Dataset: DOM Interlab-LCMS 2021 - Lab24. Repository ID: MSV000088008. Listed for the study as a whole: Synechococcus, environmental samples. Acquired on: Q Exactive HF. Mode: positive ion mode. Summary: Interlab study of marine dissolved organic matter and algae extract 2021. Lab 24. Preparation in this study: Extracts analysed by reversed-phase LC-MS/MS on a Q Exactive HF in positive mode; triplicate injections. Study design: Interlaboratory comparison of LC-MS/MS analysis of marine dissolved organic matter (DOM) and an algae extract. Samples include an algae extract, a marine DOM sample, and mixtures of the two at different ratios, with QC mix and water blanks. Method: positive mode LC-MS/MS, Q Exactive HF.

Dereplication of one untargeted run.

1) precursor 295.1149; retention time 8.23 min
136.062; 100 = C5H6N5+ / 162.041; 55 = C6H4N5O+ / 134.081; 38 = C5H12NO3+ / 295.114; 13 = precursor / 277.120; 11 / 221.092; 7 / 116.071; 7 = C5H10NO2+ / 250.144; 6 / 166.087; 6 / 251.139; 6 / 235.108; 5 / 120.081; 5 = C8H10N+ / 277.156; 5 / 263.103; 5 / 278.103; 4 / 177.102; 4 / 263.139; 4 / 249.076; 3 / 249.110; 3 / 249.125; 3 / 217.097; 3 / 232.097; 2 / 231.101; 2 / 278.139; 2 / 189.091; 2 / 231.065; 2 / 250.107; 2 / 124.076; 2
What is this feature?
Ion C11H15N6O4+, likely [M+H]+ of C11H14N6O4; structure open.
Ranked candidates for C11H14N6O4 [M+H]+: NC(=O)Nc1ncnc2c1ncn2C1CC(O)C(CO)O1 (0.09); O=C(Nc1ncnc2nc[nH]c12)NC1COC(CO)C1O (in silico) (0.03); not listed (0.88)

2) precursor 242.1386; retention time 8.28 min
182.118; 100 = C10H16NO2+ loss of C2H4O2 / 242.139; 99 = precursor / 122.097; 71 = C8H12N+ / 150.091; 8 = C9H12NO+ loss of C3H8O3 / 95.086; 7 = C7H11+ / 168.102; 6 = C9H14NO2+ loss of C3H6O2 / 210.113; 5 = C11H16NO3+ loss of CH4O / 88.039; 5 = C3H6NO2+ / 126.055; 3 / 80.050; 3 / 123.080; 2
Best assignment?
Composition C12H20NO4+; not identified further. Likely class: Carboxylic acids and derivatives.

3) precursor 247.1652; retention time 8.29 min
146.118; 100 = C7H16NO2+ / 247.166; 28 = precursor / 86.097; 27 = C5H12N+ / 74.060; 26 = C3H8NO+ / 187.144; 25 = C9H19N2O2+ loss of C2H4O2 / 229.155; 8 = C11H21N2O3+ loss of H2O / 84.044; 5 = C4H6NO+ / 169.134; 5 = C9H17N2O+ loss of C2H6O3 / 229.097; 5 / 215.139; 4 = C10H19N2O3+ loss of CH4O / 201.091; 4 / 229.135; 3 / 56.050; 3 / 201.055; 3 / 101.071; 3 / 169.086; 2
Annotation?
Ion C11H23N2O4+, likely [M+H]+ of C11H22N2O4; structure open. Likely class: Carboxylic acids and derivatives.
Ranked candidates for C11H22N2O4 [M+H]+: CCC(C)C(NC(=O)C(N)C(C)O)C(=O)OC (in silico) (0.07); COC(=O)C(CC(C)C)NC(=O)C(N)C(C)O (in silico) (0.06); not listed (0.87)

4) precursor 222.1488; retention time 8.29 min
222.149; 100 = precursor / 150.092; 15 = C9H12NO+ loss of C4H8O / 108.081; 5 = C7H10N+ / 190.087; 5 / 87.044; 5 = C4H7O2+ / 204.102; 4 / 204.138; 4 = C13H18NO+ loss of H2O / 194.154; 4 = C12H20NO+ loss of CO / 204.066; 4 / 179.107; 3 = C11H15O2+ loss of C2H5N / 176.107; 2 = C11H14NO+ loss of C2H6O / 122.097; 2 = C8H12N+ / 178.086; 2 = C10H12NO2+ loss of C3H8 / 68.050; 2 = C4H6N+ / 176.071; 1 / 205.123; 1 = C13H17O2+ loss of NH3 / 99.044; 1 = C5H7O2+ / 106.065; 1 = C7H8N+ / 162.092; 1 = C10H12NO+ loss of C3H8O / 194.081; 1 / 162.055; 1 / 148.076; 1 = C9H10NO+ loss of C4H10O / 137.096; 1 = C9H13O+ loss of C4H7NO / 194.118; 1 = C11H16NO2+ loss of C2H4 / 190.123; 1 = C12H16NO+ loss of CH4O / 176.144; 1 = C12H18N+ loss of CH2O2 / 132.081; 1 = C9H10N+ loss of C4H10O2 / 161.096; 1 = C11H13O+ loss of C2H7NO
Best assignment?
Composition C13H20NO2+; not identified further.

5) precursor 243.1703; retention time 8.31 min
130.086; 100 = C6H12NO2+ / 86.096; 18 = C5H12N+ / 243.170; 16 = precursor / 183.121; 12 / 123.100; 7 / 70.065; 7 = C4H8N+ / 122.097; 4 = C8H12N+ / 182.118; 2
Best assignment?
Ion C12H23N2O3+, likely [M+H]+ of C12H22N2O3; structure open. Likely class: Carboxylic acids and derivatives.
Ranked candidates for C12H22N2O3 [M+H]+: CCC(C)C(N)C(=O)N1CCCC1C(=O)OC (in silico) (0.13); not listed (0.87)

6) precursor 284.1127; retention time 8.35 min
266.102; 100 = C13H16NO5+ loss of H2O / 284.113; 74 = precursor / 238.107; 27 = C12H16NO4+ loss of CH2O2 / 210.149; 21 / 192.102; 17 = C11H14NO2+ loss of C2H4O4 / 220.096; 11 = C12H14NO3+ loss of CH2O2 + H2O / 266.136; 11 / 224.092; 9 = C11H14NO4+ loss of C2H4O2 / 266.175; 8 / 266.067; 8 / 206.081; 7 = C11H12NO3+ loss of C2H6O3 / 252.087; 7 = C12H14NO5+ loss of CH4O / 107.086; 7 = C8H11+ / 248.092; 7 = C13H14NO4+ loss of 2 H2O / 256.166; 6 / 60.045; 6 = C2H6NO+ / 151.076; 5 = C9H11O2+ / 252.123; 5 / 196.097; 5 = C10H14NO3+ loss of C3H4O3 / 164.071; 4 = C9H10NO2+ / 222.113; 4 = C12H16NO3+ loss of CH2O3 / 178.086; 4 = C10H12NO2+ / 226.119; 4 / 267.041; 4 / 176.107; 4 / 194.118; 4 / 252.050; 4 / 248.128; 3
What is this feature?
Ion C13H18NO6+, likely [M+H]+ of C13H17NO6; structure open.

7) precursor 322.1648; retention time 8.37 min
322.164; 100 = precursor / 138.055; 12 = C7H8NO2+ / 304.116; 6 / 168.066; 4 = C8H10NO3+ / 186.076; 4 = C8H12NO4+ / 304.081; 3 / 126.055; 3 = C6H8NO2+ / 276.121; 3 / 276.159; 3 = C16H22NO3+ loss of CH2O2 / 262.106; 2 / 144.065; 2 = C6H10NO3+ / 272.091; 2 / 305.113; 2 / 244.096; 2 / 290.101; 2 / 230.153; 2 = C15H20NO+ loss of C2H4O4 / 290.121; 2 / 276.086; 1 / 286.107; 1 / 234.112; 1 = C13H16NO3+ loss of C4H8O2 / 218.009; 1 / 216.101; 1 = C13H14NO2+ / 258.112; 1 / 277.118; 1 / 304.190; 1 / 260.127; 1 / 99.044; 1 = C5H7O2+ / 248.128; 1 = C14H18NO3+ loss of C3H6O2
Best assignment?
Composition C17H24NO5+; not identified further.

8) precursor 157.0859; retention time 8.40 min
139.075; 100 = C8H11O2+ loss of H2O / 97.065; 93 = C6H9O+ loss of C2H4O2 / 111.081; 72 = C7H11O+ loss of CH2O2 / 93.070; 59 = C7H9+ loss of CH2O2 + H2O / 69.070; 53 = C5H9+ loss of C3H4O3 / 139.112; 31 / 157.086; 26 = precursor / 97.101; 23 / 121.101; 21 / 79.054; 21 = C6H7+ loss of C2H6O3 / 121.065; 18 = C8H9O+ loss of 2 H2O / 55.055; 17 = C4H7+ / 95.086; 16 = C7H11+ loss of CH2O3 / 111.117; 13 / 81.070; 13 = C6H9+ loss of C2H4O3 / 83.086; 12 = C6H11+ loss of C2H2O3 / 111.044; 12 = C6H7O2+ loss of C2H6O / 83.049; 10 = C5H7O+ loss of C3H6O2 / 125.060; 7 = C7H9O2+ loss of CH4O / 125.023; 7 / 67.054; 6 = C5H7+ loss of C3H6O3 / 57.034; 5 = C3H5O+ / 97.029; 5 = C5H5O2+ loss of C3H8O / 95.049; 5 = C6H7O+ loss of C2H6O2 / 57.070; 4 / 99.081; 4 / 129.091; 3 / 71.049; 3
Identity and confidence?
Composition C8H13O3+; not identified further.

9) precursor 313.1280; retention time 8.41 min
267.086; 100 = C13H15O6+ loss of C2H6O / 249.112; 91 = C14H17O4+ loss of CH2O2 + H2O / 277.106; 89 / 296.113; 87 / 295.130; 83 / 249.076; 81 = C13H13O5+ loss of C2H8O2 / 295.081; 79 / 295.117; 76 = C15H19O6+ loss of H2O / 231.102; 66 = C14H15O3+ loss of CH6O4 / 203.071; 61 = C12H11O3+ / 221.081; 59 = C12H13O4+ loss of C3H8O3 / 203.107; 51 = C13H15O2+ / 189.091; 50 = C12H13O2+ / 281.114; 49 / 175.076; 46 = C11H11O2+ / 235.097; 45 = C13H15O4+ loss of C2H6O3 / 259.096; 44 = C15H15O4+ loss of 3 H2O / 207.102; 44 = C12H15O3+ / 236.091; 43 / 205.086; 42 = C12H13O3+ / 191.070; 42 = C11H11O3+ / 267.122; 40 = C14H19O5+ loss of CH2O2 / 277.071; 40 / 179.071; 40 = C10H11O3+ / 177.091; 40 = C11H13O2+ / 221.117; 38 = C13H17O3+ loss of C2H4O4 / 193.086; 37 = C11H13O3+ / 163.075; 37 = C10H11O2+
What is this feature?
Ion C15H21O7+, likely [M+H]+ of C15H20O7; structure open.

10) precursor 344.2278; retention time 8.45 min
89.060; 100 = C4H9O2+ from *CCOCCO / 133.086; 91 = C6H13O3+ from *CCOCCOCCO / 327.202; 89 = C14H31O8+ loss of NH3 / 177.112; 29 = C8H17O4+ from *CCOCCOCCOCCO / 239.149; 6 = C10H23O6+ from *OCCOCCOCCOCCOCCO / 283.175; 5 = C12H27O7+ from *OCCOCCOCCOCCOCCOCCO / 221.139; 5 / 107.070; 4 / 327.109; 3 / 326.124; 3 / 309.098; 3 / 87.044; 2
Best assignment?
[M+NH4]+ of C14H30O8: heptaethylene glycol, OCCOCCOCCOCCOCCOCCOCCO. Likely class: Organooxygen compounds.
Ranked candidates for C14H30O8 [M+NH4]+: heptaethylene glycol, OCCOCCOCCOCCOCCOCCOCCO (0.95); not listed (0.05)

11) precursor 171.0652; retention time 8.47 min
95.049; 100 = C6H7O+ loss of C2H4O3 / 111.044; 20 = C6H7O2+ loss of C2H4O2 / 153.091; 20 / 69.070; 14 = C5H9+ / 171.065; 13 = precursor / 97.029; 11 = C5H5O2+ loss of C3H6O2 / 125.096; 10 / 107.086; 7 / 111.081; 7 / 153.055; 7 = C8H9O3+ loss of H2O / 83.086; 7 = C6H11+ loss of C2O4 / 153.128; 6 / 135.117; 6 / 93.070; 6 = C7H9+ loss of CH2O4 / 139.039; 6 = C7H7O3+ loss of CH4O / 125.133; 5 / 157.050; 5 = C7H9O4+ loss of CH2 / 125.060; 5 = C7H9O2+ loss of CH2O2 / 97.065; 5 = C6H9O+ loss of C2H2O3 / 83.049; 4 / 97.101; 3 / 135.080; 3 / 109.101; 3 / 55.055; 3 / 99.044; 3 / 95.086; 3 / 81.070; 2 / 79.054; 2
What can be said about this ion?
Ion C8H11O4+, likely [M+H]+ of C8H10O4; structure open.

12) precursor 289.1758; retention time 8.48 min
176.092; 100 = C7H14NO4+ / 257.129; 38 / 86.097; 31 = C5H12N+ / 144.066; 25 = C6H10NO3+ / 289.176; 16 = precursor / 116.071; 15 = C5H10NO2+ / 198.113; 8 = C10H16NO3+ loss of C3H9NO2 / 158.081; 6 = C7H12NO3+ / 84.045; 5 = C4H6NO+ / 271.108; 5 / 257.149; 5 = C12H21N2O4+ loss of CH4O / 243.102; 4 / 159.065; 4 = C7H11O4+ / 215.107; 3 / 243.066; 3 / 69.070; 3 / 229.086; 3 / 261.124; 2 / 179.071; 2 / 229.120; 2 / 167.070; 2 / 229.155; 2 / 257.092; 2 / 171.081; 2 / 83.049; 2
What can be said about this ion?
Ion C13H25N2O5+, likely [M+H]+ of C13H24N2O5; structure open. Likely class: Carboxylic acids and derivatives.

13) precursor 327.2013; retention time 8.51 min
89.060; 100 = C4H9O2+ / 133.086; 83 = C6H13O3+ / 327.202; 33 = precursor / 177.112; 26 = C8H17O4+ / 283.175; 6 = C12H27O7+ loss of C2H4O / 98.984; 6 / 87.044; 4 / 216.118; 3 / 239.148; 3 / 221.139; 3 / 107.070; 3 / 151.097; 2
Best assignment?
Composition C14H31O8+; not identified further.

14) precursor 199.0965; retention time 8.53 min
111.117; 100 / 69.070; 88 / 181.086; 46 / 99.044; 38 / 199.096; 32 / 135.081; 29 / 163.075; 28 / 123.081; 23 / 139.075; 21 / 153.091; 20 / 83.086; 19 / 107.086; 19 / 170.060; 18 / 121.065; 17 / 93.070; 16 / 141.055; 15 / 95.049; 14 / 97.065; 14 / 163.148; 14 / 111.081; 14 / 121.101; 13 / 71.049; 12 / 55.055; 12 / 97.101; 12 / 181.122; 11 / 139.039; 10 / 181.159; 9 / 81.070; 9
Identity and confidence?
No annotation.

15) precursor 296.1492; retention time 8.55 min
296.148; 100 = precursor / 250.144; 18 = C14H20NO3+ loss of CH2O2 / 278.102; 13 / 165.091; 9 = C10H13O2+ / 278.137; 7 / 192.102; 7 = C11H14NO2+ / 208.133; 6 = C12H18NO2+ loss of C3H4O3 / 250.107; 5 / 149.096; 5 = C10H13O+ / 264.087; 5 / 238.108; 5 = C12H16NO4+ loss of C3H6O / 191.107; 4 = C12H15O2+ / 218.081; 4 = C12H12NO3+ loss of C3H10O2 / 254.139; 4 = C13H20NO4+ loss of C2H2O / 236.092; 4 = C12H14NO4+ loss of C3H8O / 222.113; 4 = C12H16NO3+ loss of C3H6O2 / 160.075; 3 = C10H10NO+ / 278.065; 3 / 278.174; 3 / 190.122; 3 = C12H16NO+ / 260.091; 3 / 264.122; 3 / 232.132; 3 = C14H18NO2+ loss of CH2O2 + H2O / 246.076; 3 / 232.096; 2 / 247.081; 2 / 223.133; 2 = C13H19O3+ loss of C2H3NO2 / 278.121; 2
What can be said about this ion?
Ion C15H22NO5+, likely [M+H]+ of C15H21NO5; structure open.

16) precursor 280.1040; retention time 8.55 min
280.104; 100 = precursor / 188.057; 54 = C8H6N5O+ loss of C3H8O3 / 220.083; 36 = C9H10N5O2+ loss of C2H4O2 / 136.062; 21 = C5H6N5+ / 206.067; 10 = C8H8N5O2+ loss of C3H6O2 / 248.078; 9 = C10H10N5O3+ loss of CH4O / 113.023; 5 = C5H5O3+ / 215.974; 1 / 149.024; 1 / 145.050; 1 / 150.027; 1 / 216.052; 1
Annotation?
Ion C11H14N5O4+, likely [M+H]+ of C11H13N5O4; structure open. Likely class: Carboxylic acids and derivatives.
Ranked candidates for C11H13N5O4 [M+H]+: COC(=O)CC(Nc1ncnc2nc[nH]c12)C(=O)OC (in silico) (0.17); not listed (0.83)

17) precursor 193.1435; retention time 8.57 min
59.049; 100 = C3H7O+ / 117.091; 12 = C6H13O2+ loss of C3H8O2 / 147.081; 7 / 133.029; 6 / 137.060; 6 / 165.055; 6 / 119.086; 6 / 133.065; 5 / 133.101; 5 / 175.075; 5 / 175.148; 5 / 57.034; 4 = C3H5O+ / 165.091; 4 / 151.076; 4 / 193.143; 3 = precursor / 175.112; 3 / 175.087; 3 / 105.070; 3 / 176.071; 3 / 109.065; 3 / 135.117; 3 / 123.081; 3 / 147.044; 3 / 147.117; 3 / 121.101; 3 / 91.055; 3 / 129.035; 3 / 107.086; 3
Annotation?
Ion C9H21O4+, likely [M+H]+ of C9H20O4; structure open. Likely class: Organooxygen compounds.
Ranked candidates for C9H20O4 [M+H]+: 2-[2-(2-hydroxypropoxy)propoxy]propan-1-ol, CC(O)COC(C)COC(C)CO (0.22); 3-[3-(3-hydroxypropoxy)propoxy]propan-1-ol, OCCCOCCCOCCCO (0.07); not listed (0.71)

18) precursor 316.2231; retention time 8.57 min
86.097; 100 = C5H12N+ / 185.165; 47 = C10H21N2O+ / 199.181; 41 = C11H23N2O+ / 213.160; 27 = C11H21N2O2+ / 227.176; 24 = C12H23N2O2+ loss of C3H7NO2 / 72.081; 20 = C4H10N+ / 203.139; 17 = C9H19N2O3+ / 102.091; 12 = C5H12NO+ / 281.103; 12 / 298.130; 12 / 299.113; 11 / 217.155; 10 = C10H21N2O3+ loss of C5H9NO / 116.071; 8 = C5H10NO2+ / 272.202; 7 / 235.097; 6 / 242.139; 5 = C12H20NO4+ loss of C3H10N2 / 284.075; 5 / 84.081; 5 = C5H10N+ / 238.108; 5 / 256.118; 5 / 104.071; 4 = C4H10NO2+ / 194.118; 4 / 266.103; 4 / 102.055; 4 = C4H8NO2+ / 298.167; 4 / 253.107; 4 / 123.117; 4 / 267.087; 4
What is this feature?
Ion C15H30N3O4+, likely [M+H]+ of C15H29N3O4; structure open.

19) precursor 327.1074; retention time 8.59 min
89.060; 100 = C4H9O2+ / 133.086; 81 = C6H13O3+ / 98.984; 58 / 177.112; 28 / 309.094; 25 / 327.104; 20 = precursor / 174.992; 20 / 281.102; 20 = C14H17O6+ loss of CH2O2 / 263.091; 20 = C14H15O5+ loss of CH2O2 + H2O / 310.128; 19 / 291.085; 17 / 309.149; 15 / 189.091; 13 = C12H13O2+ / 235.097; 13 = C13H15O4+ loss of C2H4O4 / 219.102; 13 = C13H15O3+ / 217.086; 12 = C13H13O3+ / 221.081; 11 = C12H13O4+ / 295.130; 11 / 245.081; 11 = C14H13O4+ loss of CH6O4 / 263.126; 10 / 193.086; 10 = C11H13O3+ / 203.071; 9 = C12H11O3+ / 191.107; 9 = C12H15O2+ / 291.123; 9 / 159.081; 9 = C11H11O+ / 249.075; 8 = C13H13O5+ loss of C2H6O3 / 175.075; 8 = C11H11O2+ / 177.091; 8 = C11H13O2+
Annotation?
Ion C15H19O8+, likely [M+H]+ of C15H18O8; structure open.

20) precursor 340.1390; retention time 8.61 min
340.138; 100 = precursor / 322.128; 59 = C16H20NO6+ loss of H2O / 322.092; 39 / 227.139; 25 / 308.113; 18 = C15H18NO6+ loss of CH4O / 294.097; 18 = C14H16NO6+ loss of C2H6O / 211.144; 17 / 290.103; 16 = C15H16NO5+ loss of CH6O2 / 70.065; 15 = C4H8N+ / 130.086; 13 = C6H12NO2+ / 262.107; 13 = C14H16NO4+ loss of C2H6O3 / 183.149; 12 / 294.134; 12 = C15H20NO5+ loss of CH2O2 / 322.165; 12 / 276.087; 11 = C14H14NO5+ loss of C2H8O2 / 308.076; 11 / 280.118; 9 = C14H18NO5+ loss of C2H4O2 / 276.124; 9 = C15H18NO4+ loss of CH2O2 + H2O / 308.131; 9 / 220.097; 9 = C12H14NO3+ / 280.881; 8 / 323.111; 8 / 322.201; 8 / 304.081; 8 / 234.113; 7 = C13H16NO3+ / 304.154; 7 / 86.096; 7 = C5H12N+ / 216.102; 6 = C13H14NO2+
Identity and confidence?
Ion C16H22NO7+, likely [M+H]+ of C16H21NO7; structure open.

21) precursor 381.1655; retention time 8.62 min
246.186; 100 = C16H24NO+ / 105.070; 89 = C8H9+ / 381.166; 77 = precursor / 229.159; 64 = C16H21O+ / 119.086; 60 = C9H11+ / 109.101; 28 = C8H13+ / 201.164; 28 = C15H21+ / 363.157; 20 / 211.148; 20 = C16H19+ / 363.109; 18 / 95.086; 17 = C7H11+ / 145.101; 15 = C11H13+ / 317.100; 14 / 345.095; 14 / 118.050; 12 = C4H8NO3+ / 169.101; 11 = C13H13+ / 349.140; 11 = C17H21N2O6+ loss of CH4O / 335.109; 11 / 187.148; 9 = C14H19+ / 289.107; 9 = C16H17O5+ loss of C2H8N2O2 / 299.128; 8 / 317.139; 8 / 303.086; 8 = C16H15O6+ loss of C2H10N2O / 271.097; 8 = C16H15O4+ / 131.086; 7 = C10H11+ / 331.129; 7 = C17H19N2O5+ loss of CH6O2 / 299.092; 7 = C17H15O5+ loss of CH10N2O2 / 345.135; 7
Identity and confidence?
Composition C18H25N2O7+; not identified further. Another ion of the same compound would help confirm this.

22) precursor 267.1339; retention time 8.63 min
180.102; 100 = C10H14NO2+ loss of C3H5NO2 / 120.081; 49 = C8H10N+ / 267.134; 46 = precursor / 207.113; 27 = C11H15N2O2+ loss of C2H4O2 / 60.045; 7 = C2H6NO+ / 235.108; 6 = C12H15N2O3+ loss of CH4O / 249.123; 6 = C13H17N2O3+ loss of H2O / 250.108; 4 = C13H16NO4+ loss of NH3 / 163.076; 4 = C10H11O2+ / 133.101; 4 / 249.133; 3 / 221.082; 3 / 222.113; 3 / 162.092; 3 / 249.075; 2 / 249.087; 2 / 221.117; 2 / 203.070; 2 / 203.107; 2 / 189.102; 2 / 221.129; 2
Which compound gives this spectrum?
Ion C13H19N2O4+, likely [M+H]+ of C13H18N2O4; structure open. Likely class: Carboxylic acids and derivatives.
Ranked candidates for C13H18N2O4 [M+H]+: COC(=O)C(Cc1ccccc1)NC(=O)C(N)CO (in silico) (0.19); COC(=O)C(Cc1ccccc1)NC(=O)C(O)CN (0.04); not listed (0.77)
